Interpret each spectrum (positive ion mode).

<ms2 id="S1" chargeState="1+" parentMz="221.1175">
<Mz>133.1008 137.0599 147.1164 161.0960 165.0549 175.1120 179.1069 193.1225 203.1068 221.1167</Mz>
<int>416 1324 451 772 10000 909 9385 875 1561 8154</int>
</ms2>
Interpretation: Ion formula C13H17O3+; adduct and structure open. Estimated probability 1.00. tR 25.3 min.
Peaks: 133.1008 C10H13+ (C3H4O3 lost) | 137.0599 C8H9O2+ (C5H8O lost) | 147.1164 C11H15+ (C2H2O3 lost) | 161.0960 C11H13O+ (C2H4O2 lost) | 165.0549 C9H9O3+ (C4H8 lost) | 175.1120 C12H15O+ (CH2O2 lost) | 179.1069 C11H15O2+ (C2H2O lost) | 193.1225 C12H17O2+ (CO lost) | 203.1068 C13H15O2+ (H2O lost) | 221.1167 precursor

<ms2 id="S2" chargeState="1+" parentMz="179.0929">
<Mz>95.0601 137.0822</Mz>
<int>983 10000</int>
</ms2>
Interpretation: Ion formula C8H11N4O+; adduct and structure open. Estimated probability 1.00. tR 25.3 min.
Peaks: 95.0601 C5H7N2+ (C3H4N2O lost) | 137.0822 C6H9N4+ (C2H2O lost)

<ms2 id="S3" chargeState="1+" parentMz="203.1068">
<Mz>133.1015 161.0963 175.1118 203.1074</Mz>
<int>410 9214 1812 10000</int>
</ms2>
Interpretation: Ion formula C13H15O2+; adduct and structure open. Estimated probability 1.00. tR 25.3 min.
Peaks: 133.1015 C10H13+ (C3H2O2 lost) | 161.0963 C11H13O+ (C2H2O lost) | 175.1118 C12H15O+ (CO lost) | 203.1074 precursor

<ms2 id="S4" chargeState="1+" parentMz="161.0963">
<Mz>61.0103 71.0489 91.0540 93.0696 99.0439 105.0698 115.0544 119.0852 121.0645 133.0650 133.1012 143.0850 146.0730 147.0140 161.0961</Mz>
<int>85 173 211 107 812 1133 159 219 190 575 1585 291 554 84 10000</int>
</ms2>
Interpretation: Ion formula C11H13O+; adduct and structure open. Estimated probability 1.00. tR 25.3 min.
Peaks: 71.0489 C4H7O+ (C7H6 lost) | 91.0540 C7H7+ (C4H6O lost) | 93.0696 C7H9+ (C4H4O lost) | 105.0698 C8H9+ (C3H4O lost) | 115.0544 C9H7+ (C2H6O lost) | 119.0852 C9H11+ (C2H2O lost) | 121.0645 C8H9O+ (C3H4 lost) | 133.0650 C9H9O+ (C2H4 lost) | 133.1012 C10H13+ (CO lost) | 143.0850 C11H11+ (H2O lost) | 146.0730 C10H10O+• | 161.0961 precursor

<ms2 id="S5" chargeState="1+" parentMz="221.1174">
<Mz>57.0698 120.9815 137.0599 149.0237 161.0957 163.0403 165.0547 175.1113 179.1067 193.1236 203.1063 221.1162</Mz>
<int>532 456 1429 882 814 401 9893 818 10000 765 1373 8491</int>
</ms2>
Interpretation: Ion formula C13H17O3+; adduct and structure open. Estimated probability 1.00. tR 25.4 min.
Peaks: 57.0698 C4H9+ | 137.0599 C8H9O2+ (C5H8O lost) | 149.0237 C8H5O3+ (C5H12 lost) | 161.0957 C11H13O+ (C2H4O2 lost) | 165.0547 C9H9O3+ (C4H8 lost) | 175.1113 C12H15O+ (CH2O2 lost) | 179.1067 C11H15O2+ (C2H2O lost) | 203.1063 C13H15O2+ (H2O lost) | 221.1162 precursor

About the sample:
Source given for the study: environmental samples
Mass spectrometer: Q Exactive
Preparation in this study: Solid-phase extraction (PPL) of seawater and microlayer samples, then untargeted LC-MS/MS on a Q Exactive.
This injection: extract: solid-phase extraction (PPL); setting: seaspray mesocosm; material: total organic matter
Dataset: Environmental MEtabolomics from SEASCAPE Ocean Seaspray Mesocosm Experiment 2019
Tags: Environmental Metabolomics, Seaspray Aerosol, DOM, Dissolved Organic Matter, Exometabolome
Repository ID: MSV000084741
